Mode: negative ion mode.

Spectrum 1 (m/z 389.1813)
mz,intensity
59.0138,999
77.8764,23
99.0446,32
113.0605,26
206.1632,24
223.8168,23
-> Ion formula C18H29O9-; adduct and structure open. Estimated probability 0.99. Retention time: 17.6 min. Energy setting: 30.
Peaks:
59.0138 C2H3O2-

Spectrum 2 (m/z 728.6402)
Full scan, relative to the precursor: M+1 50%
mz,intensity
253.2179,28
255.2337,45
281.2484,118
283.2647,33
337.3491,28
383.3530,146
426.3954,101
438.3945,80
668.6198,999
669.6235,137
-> Ion C43H86NO7-, likely [M+CH3COO]- of C41H83NO5; structure open. Class: Sphingolipids. Estimated probability 0.98. Retention time: 17.6 min. Energy setting: 30.
Peaks:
668.6198 C41H82NO5- (C2H4O2 lost)
438.3945 C27H52NO3-
426.3954 C26H52NO3-
383.3530 C24H47O3-
281.2484 C18H33O2-
255.2337 C16H31O2-

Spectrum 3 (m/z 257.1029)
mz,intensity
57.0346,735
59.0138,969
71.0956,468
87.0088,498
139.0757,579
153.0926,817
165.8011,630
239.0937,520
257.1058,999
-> Ion formula C12H17O6-; adduct and structure open. Estimated probability 0.99. Retention time: 17.7 min. Energy setting: 30.
Peaks:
257.1058 C12H17O6- precursor
153.0926 C9H13O2-
139.0757 C8H11O2-
87.0088 C3H3O3-
59.0138 C2H3O2-
57.0346 C3H5O-

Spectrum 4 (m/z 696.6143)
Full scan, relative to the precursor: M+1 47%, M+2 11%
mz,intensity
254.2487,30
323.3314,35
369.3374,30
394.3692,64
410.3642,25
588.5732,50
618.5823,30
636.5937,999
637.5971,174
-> Ion formula C42H82NO6-; adduct and structure open. Estimated probability 1.00. Retention time: 17.6 min. Energy setting: 30.
Peaks:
636.5937 C40H78NO4- (C2H4O2 lost)
588.5732 C39H74NO2-
394.3692 C25H48NO2-

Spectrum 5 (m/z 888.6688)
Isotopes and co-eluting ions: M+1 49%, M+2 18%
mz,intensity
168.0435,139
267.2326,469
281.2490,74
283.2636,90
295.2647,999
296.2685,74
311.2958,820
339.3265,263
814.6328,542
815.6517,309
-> Head-group and chain ions give phosphatidylcholine: PC 19:1_20:0, C47H92NO8P, [M+CH3COO]-. Double-bond positions are not determined. Retention time: 17.6 min. Energy setting: 30.
Peaks:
815.6517 C47H92O8P- (C2H3NO2 lost)
814.6328 C46H89NO8P- (C3H6O2 lost)
339.3265 C22H43O2-
311.2958 C20H39O2-
295.2647 C19H35O2-
283.2636 C18H35O2-
281.2490 C18H33O2-
267.2326 C17H31O2-
168.0435 C4H11NO4P-

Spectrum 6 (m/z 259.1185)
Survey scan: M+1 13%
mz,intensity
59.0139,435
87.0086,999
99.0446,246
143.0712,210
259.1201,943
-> Ion formula C12H19O6-; adduct and structure open. Estimated probability 1.00. Retention time: 17.7 min. Energy setting: 30.
Peaks:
259.1201 C12H19O6- precursor
143.0712 C7H11O3-
99.0446 C5H7O2-
87.0086 C3H3O3-
59.0139 C2H3O2-

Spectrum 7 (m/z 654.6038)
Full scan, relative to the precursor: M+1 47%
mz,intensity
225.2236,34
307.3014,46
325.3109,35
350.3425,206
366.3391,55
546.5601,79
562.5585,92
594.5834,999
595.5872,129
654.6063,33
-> Ion formula C40H80NO5-; adduct and structure open. Estimated probability 1.00. Retention time: 17.6 min. Energy setting: 30.
Peaks:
654.6063 C40H80NO5- precursor
594.5834 C38H76NO3- (C2H4O2 lost)
562.5585 C37H72NO2- (C3H8O3 lost)
350.3425 C23H44NO-
307.3014 C21H39O-

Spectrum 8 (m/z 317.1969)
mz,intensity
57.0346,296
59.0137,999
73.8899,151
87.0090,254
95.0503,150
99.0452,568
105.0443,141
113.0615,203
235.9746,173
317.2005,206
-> Ion formula C16H29O6-; adduct and structure open. Estimated probability 0.98. Retention time: 17.6 min. Energy setting: 30.
Peaks:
317.2005 C16H29O6- precursor
113.0615 C6H9O2-
99.0452 C5H7O2-
95.0503 C6H7O-
87.0090 C3H3O3-
59.0137 C2H3O2-
57.0346 C3H5O-

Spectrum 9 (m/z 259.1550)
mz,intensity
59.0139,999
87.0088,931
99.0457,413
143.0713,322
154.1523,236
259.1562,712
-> Ion formula C13H23O5-; adduct and structure open. Estimated probability 0.99. Retention time: 17.6 min. Energy setting: 30.
Peaks:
259.1562 C13H23O5- precursor
143.0713 C7H11O3-
99.0457 C5H7O2-
87.0088 C3H3O3-
59.0139 C2H3O2-

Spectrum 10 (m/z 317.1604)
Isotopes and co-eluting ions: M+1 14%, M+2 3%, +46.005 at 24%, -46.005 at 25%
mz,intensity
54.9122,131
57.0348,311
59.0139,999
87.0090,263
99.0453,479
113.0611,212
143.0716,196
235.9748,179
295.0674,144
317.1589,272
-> Ion formula C15H25O7-; adduct and structure open. Estimated probability 0.92. Retention time: 17.6 min. Energy setting: 30.
Peaks:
317.1589 C15H25O7- precursor
143.0716 C7H11O3-
113.0611 C6H9O2-
99.0453 C5H7O2-
87.0090 C3H3O3-
59.0139 C2H3O2-
57.0348 C3H5O-

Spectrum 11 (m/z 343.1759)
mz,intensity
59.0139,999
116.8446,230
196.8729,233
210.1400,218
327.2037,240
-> Ion formula C17H27O7-; adduct and structure open. Estimated probability 0.93. Retention time: 17.7 min. Energy setting: 30.
Peaks:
59.0139 C2H3O2-

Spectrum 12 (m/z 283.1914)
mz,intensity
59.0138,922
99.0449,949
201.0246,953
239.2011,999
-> Ion formula C16H27O4-; adduct and structure open. Estimated probability 0.97. Retention time: 17.6 min. Energy setting: 30.
Peaks:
239.2011 C15H27O2- (CO2 lost)
99.0449 C5H7O2-
59.0138 C2H3O2-

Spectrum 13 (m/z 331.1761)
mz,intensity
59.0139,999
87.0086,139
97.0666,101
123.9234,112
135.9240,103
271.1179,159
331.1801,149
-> Ion formula C16H27O7-; adduct and structure open. Estimated probability 0.98. Retention time: 17.7 min. Energy setting: 30.
Peaks:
331.1801 C16H27O7- precursor
271.1179 C13H19O6- (C3H8O lost)
97.0666 C6H9O-
87.0086 C3H3O3-
59.0139 C2H3O2-

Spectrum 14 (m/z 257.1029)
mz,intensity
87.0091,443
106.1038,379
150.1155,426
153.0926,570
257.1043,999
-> Ion formula C12H17O6-; adduct and structure open. Estimated probability 0.92. Retention time: 17.6 min. Energy setting: 30.
Peaks:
257.1043 C12H17O6- precursor
153.0926 C9H13O2-
87.0091 C3H3O3-

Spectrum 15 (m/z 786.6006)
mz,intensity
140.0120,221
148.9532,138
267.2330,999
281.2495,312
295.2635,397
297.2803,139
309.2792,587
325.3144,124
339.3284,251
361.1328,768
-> Ion C44H85NO8P-, likely [M-H]- of C44H86NO8P; structure open. Estimated probability 0.94. Retention time: 17.6 min. Energy setting: 30.
Peaks:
309.2792 C20H37O2-
297.2803 C19H37O2-
295.2635 C19H35O2-
281.2495 C18H33O2-
267.2330 C17H31O2-
140.0120 C2H7NO4P-

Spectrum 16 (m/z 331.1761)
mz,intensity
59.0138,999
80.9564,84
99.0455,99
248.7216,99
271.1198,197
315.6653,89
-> Ion formula C16H27O7-; adduct and structure open. Estimated probability 0.98. Retention time: 17.6 min. Energy setting: 30.
Peaks:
99.0455 C5H7O2-
59.0138 C2H3O2-

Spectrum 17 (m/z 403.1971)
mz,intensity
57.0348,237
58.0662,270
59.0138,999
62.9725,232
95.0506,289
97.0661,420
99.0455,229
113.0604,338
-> Ion formula C19H31O9-; adduct and structure open. Estimated probability 0.99. Retention time: 17.7 min. Energy setting: 30.
Peaks:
113.0604 C6H9O2-
99.0455 C5H7O2-
97.0661 C6H9O-
95.0506 C6H7O-
59.0138 C2H3O2-
57.0348 C3H5O-

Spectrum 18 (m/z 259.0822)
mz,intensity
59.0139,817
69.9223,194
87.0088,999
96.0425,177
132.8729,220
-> Ion formula C11H15O7-; adduct and structure open. Estimated probability 0.92. Retention time: 17.6 min. Energy setting: 30.
Peaks:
87.0088 C3H3O3-
59.0139 C2H3O2-

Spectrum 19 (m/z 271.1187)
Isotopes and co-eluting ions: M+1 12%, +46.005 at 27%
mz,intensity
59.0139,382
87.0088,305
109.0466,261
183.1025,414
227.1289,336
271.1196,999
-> Ion formula C13H19O6-; adduct and structure open. Estimated probability 0.99. Retention time: 17.6 min. Energy setting: 30.
Peaks:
271.1196 C13H19O6- precursor
227.1289 C12H19O4- (CO2 lost)
183.1025 C10H15O3- (C3H4O3 lost)
87.0088 C3H3O3-
59.0139 C2H3O2-

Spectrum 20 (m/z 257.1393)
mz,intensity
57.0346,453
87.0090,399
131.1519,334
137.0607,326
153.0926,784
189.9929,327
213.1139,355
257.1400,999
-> Ion formula C13H21O5-; adduct and structure open. Estimated probability 0.97. Retention time: 17.6 min. Energy setting: 30.
Peaks:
257.1400 C13H21O5- precursor
213.1139 C11H17O4- (C2H4O lost)
153.0926 C9H13O2-
137.0607 C8H9O2-
87.0090 C3H3O3-
57.0346 C3H5O-

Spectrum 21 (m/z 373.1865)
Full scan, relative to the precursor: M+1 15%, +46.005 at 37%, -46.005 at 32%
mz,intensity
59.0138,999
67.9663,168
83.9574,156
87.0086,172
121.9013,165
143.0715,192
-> Ion formula C18H29O8-; adduct and structure open. Estimated probability 0.98. Retention time: 17.7 min. Energy setting: 30.
Peaks:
143.0715 C7H11O3-
87.0086 C3H3O3-
59.0138 C2H3O2-

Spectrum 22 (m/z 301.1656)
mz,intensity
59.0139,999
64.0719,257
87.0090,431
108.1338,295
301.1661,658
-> Ion formula C15H25O6-; adduct and structure open. Estimated probability 0.98. Retention time: 17.7 min. Energy setting: 30.
Peaks:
301.1661 C15H25O6- precursor
87.0090 C3H3O3-
59.0139 C2H3O2-

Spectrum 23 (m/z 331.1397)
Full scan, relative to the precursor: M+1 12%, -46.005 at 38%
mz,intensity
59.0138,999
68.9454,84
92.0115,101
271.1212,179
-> Ion formula C15H23O8-; adduct and structure open. Estimated probability 0.90. Retention time: 17.7 min. Energy setting: 30.
Peaks:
59.0138 C2H3O2-

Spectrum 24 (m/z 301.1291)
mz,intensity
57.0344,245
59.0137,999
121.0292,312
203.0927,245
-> Ion formula C14H21O7-; adduct and structure open. Estimated probability 0.98. Retention time: 17.6 min. Energy setting: 30.
Peaks:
203.0927 C9H15O5- (C5H6O2 lost)
121.0292 C7H5O2-
59.0137 C2H3O2-
57.0344 C3H5O-

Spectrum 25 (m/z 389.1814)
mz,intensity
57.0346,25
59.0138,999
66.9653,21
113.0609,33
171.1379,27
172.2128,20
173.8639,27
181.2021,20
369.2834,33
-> Ion formula C18H29O9-; adduct and structure open. Estimated probability 0.98. Retention time: 17.7 min. Energy setting: 30.
Peaks:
59.0138 C2H3O2-

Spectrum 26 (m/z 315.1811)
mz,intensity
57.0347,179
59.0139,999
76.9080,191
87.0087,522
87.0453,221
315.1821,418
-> Ion formula C16H27O6-; adduct and structure open. Estimated probability 0.98. Retention time: 17.6 min. Energy setting: 30.
Peaks:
315.1821 C16H27O6- precursor
87.0453 C4H7O2-
87.0087 C3H3O3-
59.0139 C2H3O2-
57.0347 C3H5O-

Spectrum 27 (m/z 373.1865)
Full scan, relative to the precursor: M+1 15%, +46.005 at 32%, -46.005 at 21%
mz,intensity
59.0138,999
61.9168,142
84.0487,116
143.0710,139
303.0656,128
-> Ion formula C18H29O8-; adduct and structure open. Estimated probability 0.92. Retention time: 17.6 min. Energy setting: 30.
Peaks:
143.0710 C7H11O3-
59.0138 C2H3O2-

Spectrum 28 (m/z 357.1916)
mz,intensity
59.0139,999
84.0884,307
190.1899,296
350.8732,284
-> Ion formula C18H29O7-; adduct and structure open. Estimated probability 0.90. Retention time: 17.6 min. Energy setting: 30.
Peaks:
59.0139 C2H3O2-

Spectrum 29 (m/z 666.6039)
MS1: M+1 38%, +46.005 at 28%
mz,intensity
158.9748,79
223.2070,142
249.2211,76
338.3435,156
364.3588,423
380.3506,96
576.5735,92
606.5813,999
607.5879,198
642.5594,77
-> Ion formula C41H80NO5-; adduct and structure open. Estimated probability 0.99. Retention time: 17.7 min. Energy setting: 30.
Peaks:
606.5813 C39H76NO3- (C2H4O2 lost)
576.5735 C38H74NO2- (C3H6O3 lost)
364.3588 C24H46NO-
338.3435 C22H44NO-
223.2070 C15H27O-

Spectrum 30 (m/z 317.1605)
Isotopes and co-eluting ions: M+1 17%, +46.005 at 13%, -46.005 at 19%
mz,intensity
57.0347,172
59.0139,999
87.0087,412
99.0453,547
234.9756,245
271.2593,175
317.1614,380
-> Ion formula C15H25O7-; adduct and structure open. Estimated probability 0.92. Retention time: 17.7 min. Energy setting: 30.
Peaks:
317.1614 C15H25O7- precursor
99.0453 C5H7O2-
87.0087 C3H3O3-
59.0139 C2H3O2-
57.0347 C3H5O-

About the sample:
Sample origin: Caenorhabditis elegans
MS platform: Thermo Orbitrap ID-X Tribrid
Study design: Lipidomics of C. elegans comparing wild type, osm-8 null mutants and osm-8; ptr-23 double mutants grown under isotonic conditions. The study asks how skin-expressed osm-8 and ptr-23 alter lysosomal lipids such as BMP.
Sample metadata: medium: NGM plates with OP50, 51 mM NaCl; method: negative mode lipidomics, C18; material: whole worms (day 1 adults); genotype: wild type; time: day 1 adult
Data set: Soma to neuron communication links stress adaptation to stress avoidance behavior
